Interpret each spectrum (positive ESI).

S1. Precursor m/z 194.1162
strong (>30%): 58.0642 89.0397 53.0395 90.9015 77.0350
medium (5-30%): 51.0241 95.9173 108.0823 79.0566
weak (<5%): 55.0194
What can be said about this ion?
C11H16NO2+; most likely C11H15NO2 as [M+H]+. No structure assigned. Confidence 0.96. It comes off at 0.2 min.
Ranked candidates for C11H15NO2 [M+H]+: 3,4-Methylenedioxy-N-methylamphetamine (MDMA), CNC(C)Cc1ccc2c(c1)OCO2, p=35%; CC#CCOC(=O)C1=CCCN(C)C1, p=3%; other, p=62%

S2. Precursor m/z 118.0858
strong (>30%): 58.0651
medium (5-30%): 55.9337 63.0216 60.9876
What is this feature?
Ion formula C5H12NO2+; adduct and structure open. Confidence 0.99. It comes off at 0.2 min.

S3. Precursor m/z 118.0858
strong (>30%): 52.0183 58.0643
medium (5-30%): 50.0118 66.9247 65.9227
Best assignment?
Ion formula C5H12NO2+; adduct and structure open. Confidence 0.98. It comes off at 0.3 min.

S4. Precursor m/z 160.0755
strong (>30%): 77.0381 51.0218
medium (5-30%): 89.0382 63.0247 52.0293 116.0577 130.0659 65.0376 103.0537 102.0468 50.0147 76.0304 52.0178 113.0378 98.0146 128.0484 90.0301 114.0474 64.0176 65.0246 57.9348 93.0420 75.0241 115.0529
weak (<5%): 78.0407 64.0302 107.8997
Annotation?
Main product ions: 130.0659 C9H8N+, 89.0382 C7H5+, 77.0381 C6H5+, 51.0218 C4H3+. Ion formula C10H10NO+; adduct and structure open. Confidence 1.00. It comes off at 0.6 min.

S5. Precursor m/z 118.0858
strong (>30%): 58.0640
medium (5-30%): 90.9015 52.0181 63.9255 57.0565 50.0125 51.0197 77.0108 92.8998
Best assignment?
Ion formula C5H12NO2+; adduct and structure open. Confidence 0.96. It comes off at 0.4 min.

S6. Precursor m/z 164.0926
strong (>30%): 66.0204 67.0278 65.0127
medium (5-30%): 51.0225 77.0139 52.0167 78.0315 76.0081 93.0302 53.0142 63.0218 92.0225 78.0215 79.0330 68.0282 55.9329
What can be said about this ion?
Peaks explained: 77.0139 C4HN2+, 67.0278 C3H3N2+, 65.0127 C3HN2+, 51.0225 C4H3+. Ion formula C7H10N5+; adduct and structure open. Confidence 1.00. It comes off at 0.7 min.

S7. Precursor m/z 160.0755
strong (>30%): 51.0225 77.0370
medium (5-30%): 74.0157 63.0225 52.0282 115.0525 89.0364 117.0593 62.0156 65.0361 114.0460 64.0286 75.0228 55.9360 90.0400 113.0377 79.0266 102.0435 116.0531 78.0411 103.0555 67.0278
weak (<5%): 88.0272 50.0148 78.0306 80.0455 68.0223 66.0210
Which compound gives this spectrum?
Fragment formulas: 115.0525 C9H7+, 77.0370 C6H5+, 63.0225 C5H3+, 51.0225 C4H3+. Ion formula C10H10NO+; adduct and structure open. Confidence 1.00. It comes off at 0.6 min.

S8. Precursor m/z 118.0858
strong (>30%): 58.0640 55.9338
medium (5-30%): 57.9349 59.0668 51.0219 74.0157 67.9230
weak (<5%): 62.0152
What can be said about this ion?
Ion formula C5H12NO2+; adduct and structure open. Confidence 0.94. It comes off at 0.2 min.

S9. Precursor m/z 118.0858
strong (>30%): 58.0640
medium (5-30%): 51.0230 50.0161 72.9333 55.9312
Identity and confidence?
Peaks explained: 58.0640 C3H8N+, 51.0230 C4H3+. Ion formula C5H12NO2+; adduct and structure open. Confidence 0.98. It comes off at 0.6 min.

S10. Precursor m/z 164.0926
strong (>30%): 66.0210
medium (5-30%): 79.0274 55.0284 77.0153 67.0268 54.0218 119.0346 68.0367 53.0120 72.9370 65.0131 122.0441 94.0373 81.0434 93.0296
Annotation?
Fragments: 119.0346 C5H3N4+, 79.0274 C4H3N2+, 55.0284 C2H3N2+. Ion formula C7H10N5+; adduct and structure open. Confidence 1.00. It comes off at 0.7 min.

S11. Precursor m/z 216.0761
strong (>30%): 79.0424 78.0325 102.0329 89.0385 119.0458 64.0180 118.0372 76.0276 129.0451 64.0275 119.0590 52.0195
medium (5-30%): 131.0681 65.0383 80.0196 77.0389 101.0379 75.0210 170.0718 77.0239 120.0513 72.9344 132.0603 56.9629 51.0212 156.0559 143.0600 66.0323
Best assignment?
Best ion formula, uncertain: C11H10N3O2+. Confidence 0.68. It comes off at 0.6 min.
Ranked candidates for C11H9N3O2 [M+H]+: Pirquinozol, O=c1[nH]c2ccccc2c2cc(CO)nn12, p=26%; other, p=74%

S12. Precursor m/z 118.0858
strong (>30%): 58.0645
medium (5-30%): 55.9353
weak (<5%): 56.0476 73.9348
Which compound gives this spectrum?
Ion formula C5H12NO2+; adduct and structure open. Confidence 0.92. It comes off at 0.1 min.

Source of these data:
Species: Antarctic bacteria
Mass spectrometer: Agilent QTOF
Preparation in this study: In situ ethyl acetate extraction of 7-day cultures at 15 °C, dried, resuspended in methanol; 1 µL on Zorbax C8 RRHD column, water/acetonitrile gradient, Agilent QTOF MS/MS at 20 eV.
Run details: medium: ISP2
Title: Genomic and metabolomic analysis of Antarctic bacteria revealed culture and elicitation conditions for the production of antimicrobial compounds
Keywords: Metabolome, Antarctic, Bacteria
MassIVE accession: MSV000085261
